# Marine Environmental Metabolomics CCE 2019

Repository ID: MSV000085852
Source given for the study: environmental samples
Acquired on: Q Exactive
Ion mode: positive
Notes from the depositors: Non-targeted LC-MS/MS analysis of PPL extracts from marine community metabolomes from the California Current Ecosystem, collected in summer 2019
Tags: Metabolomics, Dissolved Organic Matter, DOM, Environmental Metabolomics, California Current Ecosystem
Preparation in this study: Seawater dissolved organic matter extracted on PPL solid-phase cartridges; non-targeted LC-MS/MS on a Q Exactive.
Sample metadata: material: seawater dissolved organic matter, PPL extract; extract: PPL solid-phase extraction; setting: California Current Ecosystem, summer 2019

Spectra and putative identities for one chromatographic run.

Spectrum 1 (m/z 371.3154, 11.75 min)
strong (>30%): 101.0602 [C5H9O2+] 111.0444 [C6H7O2+] 129.0548 [C6H9O3+] 147.0652 [C6H11O4+]
medium (5-30%): 83.0498 [C5H7O+]
-> Level 3: C22H42O4 | [M+H]+ | Di(2-ethylhexyl) adipate or isomer | CCCCC(CC)COC(=O)CCCCC(=O)OCC(CC)CCCC. Belongs to Lipids and lipid-like molecules / Fatty Acyls.

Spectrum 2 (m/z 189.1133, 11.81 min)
strong (>30%): 107.0608 [C6H7N2+ loss of C4H6N2] 148.0869 [C8H10N3+ loss of C2H3N] 189.1136 [precursor]
medium (5-30%): 106.9050 120.9651 121.0763 [C7H9N2+ loss of C3H4N2] 121.9730 147.0664 [C7H7N4+ loss of C3H6] 149.0947 [C8H11N3+•] 162.1026 [C9H12N3+ loss of HCN] 172.0873 [C10H10N3+ loss of NH3] 174.0778
weak (<5%): 80.0502 [C5H6N+] 118.9495 134.0714 [C7H8N3+ loss of C3H5N] 136.0871 146.0711 149.0818 [C7H9N4+ loss of C3H4]
-> The ion is C10H13N4+. Estimated probability 0.99.

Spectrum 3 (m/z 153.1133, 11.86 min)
strong (>30%): 112.0872 [C5H10N3+ loss of C2H3N] 136.0869 [C7H10N3+ loss of NH3] 153.1132 [precursor]
medium (5-30%): 85.0766 [C4H9N2+ loss of C3H4N2] 89.0025 95.0609 [C5H7N2+ loss of C2H6N2] 109.0764 [C6H9N2+ loss of CH4N2] 110.0716 [C5H8N3+ loss of C2H5N] 111.0798 111.0919 [C6H11N2+ loss of CH2N2]
weak (<5%): 83.0610 97.0764 98.0074 98.0717 117.9598 122.0718 126.1027
-> The ion is C7H13N4+. Estimated probability 1.00.

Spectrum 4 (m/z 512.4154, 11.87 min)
strong (>30%): 89.0603 [C4H9O2+] 133.0860 [C6H13O3+]
medium (5-30%): 85.1018 [C6H13+] 177.1122 [C8H17O4+] 257.2476 [C16H33O2+] 327.1996 495.3886 [C26H55O8+ loss of NH3]
weak (<5%): 83.0862 [C6H11+] 87.0446 [C4H7O2+] 97.1016 [C7H13+] 99.1173 [C7H15+] 111.1171 [C8H15+] 117.0913 [C6H13O2+] 213.2209 [C14H29O+] 221.1387 [C10H21O5+] 301.2736
-> Level 3: related to the [M+NH4]+ ion of Polidocanol, CCCCCCCCCCCCOCCOCCOCCOCCOCCOCCOCCOCCOCCO, with -C4H8O2 (-88.0524 Da). Formula C26H54O8, [M+NH4]+. The link is tentative.

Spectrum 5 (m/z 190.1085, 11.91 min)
strong (>30%): 149.0821 [C7H9N4+ loss of C2H3N] 190.1085 [precursor]
medium (5-30%): 80.0501 [C5H6N+] 81.0454 [C4H5N2+] 85.0403 107.0608 [C6H7N2+ loss of C3H5N3] 108.0561 [C5H6N3+ loss of C4H6N2] 110.0716 [C5H8N3+ loss of C4H4N2] 122.0715 [C6H8N3+ loss of C3H4N2] 124.0871 [C6H10N3+ loss of C3H2N2] 148.0867 [C8H10N3+ loss of CH2N2] 150.0898 [C7H10N4+•] 163.0977 [C8H11N4+ loss of HCN] 173.0821 [C9H9N4+ loss of NH3]
weak (<5%): 95.0610 111.0793 132.0556 147.0663
-> The ion is C9H12N5+. Estimated probability 0.99.

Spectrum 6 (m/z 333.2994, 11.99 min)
strong (>30%): 89.0603 151.0967 [C6H15O4+]
medium (5-30%): 85.1018 [C6H13+] 107.0706 [C4H11O3+] 133.0860
weak (<5%): 86.0057
-> The ion is C19H41O4+. Likely class: Organooxygen compounds. Estimated probability 1.00.

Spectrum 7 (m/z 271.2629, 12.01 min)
strong (>30%): 103.0758 [C5H11O2+] 271.2632 [precursor]
medium (5-30%): 81.0704 [C6H9+] 83.0860 [C6H11+] 85.1016 [C6H13+] 89.0602 95.0861 [C7H11+] 97.1018 [C7H13+] 117.0914 [C6H13O2+] 135.1171 [C10H15+]
weak (<5%): 93.0703 [C7H9+] 97.0652 [C6H9O+] 107.0856 [C8H11+] 111.0807 [C7H11O+] 121.1012 [C9H13+] 125.0959 [C8H13O+] 131.1066 [C7H15O2+] 139.1120 [C9H15O+]
-> C17H35O2+; most likely C17H34O2 as [M+H]+. No structure assigned. Estimated probability 0.99.

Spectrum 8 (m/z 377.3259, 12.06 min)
strong (>30%): 89.0603 133.0860
medium (5-30%): 85.1018 [C6H13+] 151.0965 [C6H15O4+] 173.0964 195.1225 [C8H19O5+]
weak (<5%): 83.0858 97.1013 107.0708 177.1126 205.1193 252.9230 377.3250 [precursor]
-> The ion is C21H45O5+. Likely class: Organooxygen compounds. Estimated probability 1.00.

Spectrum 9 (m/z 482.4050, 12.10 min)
strong (>30%): 89.0603 133.0861
medium (5-30%): 85.1018 [C6H13+] 177.1120 271.2624 283.1761 [C12H27O7+] 400.3118 402.3181 465.3783 [C25H53O7+ loss of NH3]
weak (<5%): 87.0448 111.1172 117.0915 161.1181 195.1235 221.1389 239.1500 [C10H23O6+] 315.2905 407.7380
-> C25H56NO7+; most likely C25H52O7 as [M+NH4]+. No structure assigned. Likely class: Organooxygen compounds. Estimated probability 0.97.
Candidates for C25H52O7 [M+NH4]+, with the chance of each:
CCCCCCCCCCCCCOCCOCCOCCOCCOCCOCCO (30%)
CC(C)CCCCCCCCCCOCCOCCOCCOCCOCCOCCO (9%)
other (61%)

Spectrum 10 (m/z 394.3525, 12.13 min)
strong (>30%): 89.0603 133.0860
medium (5-30%): 85.1018 [C6H13+] 151.0965 [C6H15O4+] 177.1118 195.1226 [C8H19O5+] 377.3260 [C21H45O5+ loss of NH3]
weak (<5%): 83.0859 87.0447 97.1016 107.0709 [C4H11O3+]
-> C21H48NO5+; most likely C21H44O5 as [M+NH4]+. No structure assigned. Likely class: Organooxygen compounds. Estimated probability 0.94.
Candidates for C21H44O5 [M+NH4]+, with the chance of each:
2-[2-[2-(2-tridecoxyethoxy)ethoxy]ethoxy]ethanol, CCCCCCCCCCCCCOCCOCCOCCOCCO (9%)
2-[2-[2-(2-tridecan-7-yloxyethoxy)ethoxy]ethoxy]ethanol, CCCCCCC(CCCCCC)OCCOCCOCCOCCO (6%)
CCCCCCCCCCCC(C)OCCOCCOCCOCCO (in silico) (4%)
other (81%)

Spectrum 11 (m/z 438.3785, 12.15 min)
strong (>30%): 89.0603 133.0860
medium (5-30%): 85.1018 [C6H13+] 177.1117 239.1488 [C10H23O6+] 421.3514
weak (<5%): 83.0860 87.0445 97.1018 111.1174 117.0915 151.0967 195.1226 271.2628
-> C23H52NO6+; most likely C23H48O6 as [M+NH4]+. No structure assigned. Likely class: Organooxygen compounds. Estimated probability 0.99.
Candidates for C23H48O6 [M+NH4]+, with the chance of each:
2-[2-[2-[2-(2-tridecoxyethoxy)ethoxy]ethoxy]ethoxy]ethanol, CCCCCCCCCCCCCOCCOCCOCCOCCOCCO (30%)
other (70%)

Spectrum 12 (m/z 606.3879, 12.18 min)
strong (>30%): 89.0603 [C4H9O2+] 133.0861 [C6H13O3+] 509.4049 [C27H57O8+ loss of H3NO3S]
medium (5-30%): 85.1018 [C6H13+] 177.1122 [C8H17O4+] 271.2631 [C17H35O2+] 315.2886 327.2009 [C14H31O8+] 526.4319
weak (<5%): 83.0861 87.0446 [C4H7O2+] 97.1018 [C7H13+] 111.1175 117.0916 [C6H13O2+] 221.1395 227.2368 239.1502 283.1748
-> C27H60NO11S+; most likely C27H56O11S as [M+NH4]+. No structure assigned. Likely class: Organic sulfuric acids and derivatives. Estimated probability 0.92.
Candidates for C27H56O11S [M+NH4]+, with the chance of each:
CCCCCCCCCCCCCOCCOCCOCCOCCOCCOCCOCCOS(=O)(=O)O (47%)
other (53%)

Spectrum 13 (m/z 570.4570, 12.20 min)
strong (>30%): 89.0603 [C4H9O2+] 133.0861 [C6H13O3+]
medium (5-30%): 85.1018 [C6H13+] 87.0446 [C4H7O2+] 117.0914 [C6H13O2+] 177.1125 [C8H17O4+] 553.4312 [C29H61O9+ loss of NH3]
weak (<5%): 83.0863 97.1019 221.1388 271.2644 [C17H35O2+] 315.2899 371.2274 488.3635
-> The ion is C29H64NO9+. Likely class: Organooxygen compounds. Estimated probability 1.00.

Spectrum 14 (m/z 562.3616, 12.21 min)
strong (>30%): 89.0602 [C4H9O2+] 133.0860 [C6H13O3+] 283.1750 [C12H27O7+] 465.3784 [C25H53O7+ loss of H3NO3S]
medium (5-30%): 85.1018 [C6H13+] 177.1121 [C8H17O4+] 271.2630 [C17H35O2+] 315.2892 [C19H39O3+] 482.4046
weak (<5%): 83.0861 87.0446 97.1017 [C7H13+] 107.0707 111.1173 227.2377 239.1491 377.3261 421.3518
-> C25H56NO10S+; most likely C25H52O10S as [M+NH4]+. No structure assigned. Likely class: Organic sulfuric acids and derivatives. Estimated probability 0.92.
Candidates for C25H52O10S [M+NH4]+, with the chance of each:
CCCCCCCCCCCCCOCCOCCOCCOCCOCCOCCOS(=O)(=O)O (47%)
other (53%)

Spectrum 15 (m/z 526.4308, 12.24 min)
strong (>30%): 89.0602 133.0860
medium (5-30%): 85.1017 [C6H13+] 117.0913 [C6H13O2+] 177.1121 271.2632 [C17H35O2+] 327.2014 [C14H31O8+] 509.4052 [C27H57O8+ loss of NH3]
weak (<5%): 83.0862 87.0446 97.1017 [C7H13+] 111.1170 221.1379 283.1769 315.2892
-> C27H60NO8+; most likely C27H56O8 as [M+NH4]+. No structure assigned. Estimated probability 0.96.
Candidates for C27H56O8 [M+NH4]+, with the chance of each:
CCCCCCCCCCCCCOCCOCCOCCOCCOCCOCCOCCO (19%)
CCCCCCCCCCCC(C)OCCOCCOCCOCCOCCOCCOCCO (in silico) (10%)
other (71%)

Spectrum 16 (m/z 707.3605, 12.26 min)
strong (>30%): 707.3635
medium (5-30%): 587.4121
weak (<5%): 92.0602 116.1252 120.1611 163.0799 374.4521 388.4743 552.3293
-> Unassigned.

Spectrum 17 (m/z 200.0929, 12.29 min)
strong (>30%): 159.0665 [C8H7N4+ loss of C2H3N] 160.0744 [C8H8N4+•] 200.0930 [precursor]
medium (5-30%): 109.0400 118.0404 [C6H4N3+ loss of C4H6N2] 120.0562 [C6H6N3+ loss of C4H4N2] 122.0712 [C6H8N3+ loss of C4H2N2] 132.0557 [C7H6N3+ loss of C3H4N2] 133.0636 [C7H7N3+•] 136.0507 173.0822 [C9H9N4+ loss of HCN]
weak (<5%): 79.0297 81.0453 [C4H5N2+] 105.0450 121.0638 134.0716 146.0711 [C8H8N3+ loss of C2H2N2] 177.0770
-> The ion is C10H10N5+. Estimated probability 0.93.

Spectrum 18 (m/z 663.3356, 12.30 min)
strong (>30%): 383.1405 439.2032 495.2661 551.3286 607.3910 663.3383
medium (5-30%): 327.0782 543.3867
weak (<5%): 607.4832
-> Not annotated.

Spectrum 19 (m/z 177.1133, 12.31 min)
strong (>30%): 136.0877 [C7H10N3+ loss of C2H3N] 177.1136 [precursor]
medium (5-30%): 81.0454 [C4H5N2+ loss of C5H8N2] 83.0610 [C4H7N2+ loss of C5H6N2] 95.0611 [C5H7N2+ loss of C4H6N2] 96.0690 97.0766 [C5H9N2+ loss of C4H4N2] 109.0766 [C6H9N2+ loss of C3H4N2] 119.0606 [C7H7N2+ loss of C2H6N2] 122.0716 [C6H8N3+ loss of C3H5N] 134.0713 [C7H8N3+ loss of C2H5N] 135.0664 [C6H7N4+ loss of C3H6] 135.0744 137.0948 [C7H11N3+•] 150.1026 [C8H12N3+ loss of HCN] 160.0871 [C9H10N3+ loss of NH3]
weak (<5%): 93.0455 [C5H5N2+ loss of C4H8N2] 108.0561 [C5H6N3+ loss of C4H7N]
-> The ion is C9H13N4+. Estimated probability 1.00.

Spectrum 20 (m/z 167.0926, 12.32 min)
strong (>30%): 125.0824 [C5H9N4+ loss of C2H2O]
medium (5-30%): 109.0764 [C6H9N2+ loss of CH2N2O] 124.0872 [C6H10N3+ loss of HNCO] 126.1028 150.1026 167.0925 [precursor]
weak (<5%): 82.0657 83.0609 84.0814 85.0767 97.0765 98.0717 110.0841 111.0920 112.0873 [C5H10N3+ loss of C2HNO] 138.1027
-> C7H11N4O+; most likely C7H10N4O as [M+H]+. No structure assigned. Likely class: Organonitrogen compounds. Estimated probability 0.93.
Candidates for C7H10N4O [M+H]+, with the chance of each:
CC(=O)Nc1nc(C)nc(C)n1 (in silico) (6%)
CC(=O)Nc1nnc(C)c(C)n1 (in silico) (5%)
N-[6-(methylamino)pyrimidin-4-yl]acetamide, CNc1cc(NC(C)=O)ncn1 (4%)
other (85%)

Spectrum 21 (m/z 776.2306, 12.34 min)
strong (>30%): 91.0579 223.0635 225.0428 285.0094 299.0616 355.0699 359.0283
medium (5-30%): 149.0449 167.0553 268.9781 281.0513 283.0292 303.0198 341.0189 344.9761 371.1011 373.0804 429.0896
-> Not annotated.

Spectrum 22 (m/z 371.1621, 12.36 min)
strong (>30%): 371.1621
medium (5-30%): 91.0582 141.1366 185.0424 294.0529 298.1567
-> No annotation.

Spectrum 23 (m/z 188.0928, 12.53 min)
strong (>30%): 106.0528 [C6H6N2+•] 147.0662 [C7H7N4+ loss of C2H3N] 161.0821 [C8H9N4+ loss of HCN] 188.0925 [precursor]
medium (5-30%): 79.0295 [C4H3N2+] 81.0451 [C4H5N2+] 93.0452 [C5H5N2+ loss of C4H5N3] 106.0406 [C5H4N3+ loss of C4H6N2] 107.0605 [C6H7N2+ loss of C3H3N3] 120.0559 [C6H6N3+ loss of C3H4N2] 122.0717 [C6H8N3+ loss of C3H2N2] 134.0718 [C7H8N3+ loss of C2H2N2] 146.0707 [C8H8N3+ loss of CH2N2] 146.9978 147.0786 [C8H9N3+•] 148.0740 [C7H8N4+•] 165.0080 165.0770
-> The ion is C9H10N5+. Estimated probability 1.00.

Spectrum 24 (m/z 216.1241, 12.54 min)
strong (>30%): 134.0714 [C7H8N3+ loss of C4H6N2] 175.0978 [C9H11N4+ loss of C2H3N] 216.1249 [precursor]
medium (5-30%): 83.0610 [C4H7N2+] 93.0453 [C5H5N2+] 95.0609 [C5H7N2+] 97.0766 [C5H9N2+] 107.0607 [C6H7N2+] 122.0714 [C6H8N3+ loss of C5H6N2] 133.0762 [C8H9N2+ loss of C3H5N3] 135.0792 [C7H9N3+•] 136.0871 [C7H10N3+ loss of C4H4N2] 148.0871 [C8H10N3+ loss of C3H4N2] 173.0821 [C9H9N4+ loss of C2H5N] 174.1034 [C10H12N3+ loss of CH2N2] 176.1058 [C9H12N4+•] 189.1140 [C10H13N4+ loss of HCN] 199.0986 [C11H11N4+ loss of NH3]
-> The ion is C11H14N5+. Estimated probability 1.00.

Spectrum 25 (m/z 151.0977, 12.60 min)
strong (>30%): 110.0717 [C5H8N3+ loss of C2H3N] 111.0795 151.0977 [precursor]
medium (5-30%): 83.0610 [C4H7N2+ loss of C3H4N2] 93.0453 [C5H5N2+ loss of C2H6N2] 109.0764 [C6H9N2+ loss of CH2N2] 124.0872 [C6H10N3+ loss of HCN] 134.0713 [C7H8N3+ loss of NH3]
weak (<5%): 81.0454 [C4H5N2+ loss of C3H6N2] 82.0658 [C5H8N+ loss of C2H3N3] 84.0563 [C3H6N3+ loss of C4H5N] 85.0767 95.0609 96.0560 97.0767 107.0608 108.0562 122.0717 [C6H8N3+ loss of CH3N]
-> The ion is C7H11N4+. Estimated probability 0.99.

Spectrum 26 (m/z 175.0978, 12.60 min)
strong (>30%): 134.0716 [C7H8N3+ loss of C2H3N] 135.0792 [C7H9N3+•] 175.0980 [precursor]
medium (5-30%): 83.0610 [C4H7N2+ loss of C5H4N2] 93.0454 [C5H5N2+ loss of C4H6N2] 107.0608 [C6H7N2+ loss of C3H4N2] 148.0870 [C8H10N3+ loss of HCN] 158.0713 [C9H8N3+ loss of NH3]
weak (<5%): 80.0500 [C5H6N+ loss of C4H5N3] 82.0532 92.0375 95.0610 [C5H7N2+ loss of C4H4N2] 108.0689 109.0763 [C6H9N2+ loss of C3H2N2] 111.0557 120.0560 [C6H6N3+ loss of C3H5N] 121.0764 [C7H9N2+ loss of C2H2N2] 122.0715 [C6H8N3+ loss of C3H3N]
-> The ion is C9H11N4+. Estimated probability 0.97.

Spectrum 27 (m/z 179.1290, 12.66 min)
strong (>30%): 95.0609 [C5H7N2+ loss of C4H8N2] 137.0822 [C6H9N4+ loss of C3H6] 138.1025 [C7H12N3+ loss of C2H3N] 162.1026 [C9H12N3+ loss of NH3] 179.1293 [precursor]
medium (5-30%): 81.0454 [C4H5N2+ loss of C5H10N2] 83.0610 [C4H7N2+ loss of C5H8N2] 97.0764 [C5H9N2+ loss of C4H6N2] 109.0764 [C6H9N2+ loss of C3H6N2] 110.0717 [C5H8N3+ loss of C4H7N] 111.0919 [C6H11N2+ loss of C3H4N2] 120.0558 [C6H6N3+ loss of C3H9N] 121.0763 [C7H9N2+ loss of C2H6N2] 124.0873 [C6H10N3+ loss of C3H5N] 136.0869 [C7H10N3+ loss of C2H5N] 137.1061 152.1179 [C8H14N3+ loss of HCN] 155.9746
-> The ion is C9H15N4+. Estimated probability 0.99.

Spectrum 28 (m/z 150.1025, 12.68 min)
strong (>30%): 109.0765 [C6H9N2+ loss of C2H3N] 150.1026 [precursor]
medium (5-30%): 82.0657 [C5H8N+ loss of C3H4N2] 107.0608 [C6H7N2+ loss of C2H5N] 108.0562 [C5H6N3+ loss of C3H6] 108.9046 110.0843 123.0919 [C7H11N2+ loss of HCN] 133.0761 [C8H9N2+ loss of NH3] 141.0533
weak (<5%): 83.0609 [C4H7N2+ loss of C4H5N] 95.0609 [C5H7N2+ loss of C3H5N] 96.0687 97.0766 [C5H9N2+ loss of C3H3N] 109.0638 [C5H7N3+•] 122.0715 [C6H8N3+ loss of C2H4] 123.0742 124.0872 [C6H10N3+ loss of C2H2]
-> The ion is C8H12N3+. Estimated probability 0.99.

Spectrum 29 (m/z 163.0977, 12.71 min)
strong (>30%): 122.0715 [C6H8N3+ loss of C2H3N] 136.0870 [C7H10N3+ loss of HCN] 163.0977 [precursor]
medium (5-30%): 81.0453 [C4H5N2+ loss of C4H6N2] 82.0532 95.0609 [C5H7N2+ loss of C3H4N2] 97.0765 [C5H9N2+ loss of C3H2N2] 121.0762 [C7H9N2+ loss of CH2N2] 123.0793 [C6H9N3+•] 140.0819
weak (<5%): 83.0610 98.0717 105.0451 107.0607 110.0716 120.0559 [C6H6N3+ loss of C2H5N] 146.0713 [C8H8N3+ loss of NH3]
-> The ion is C8H11N4+. Estimated probability 1.00.
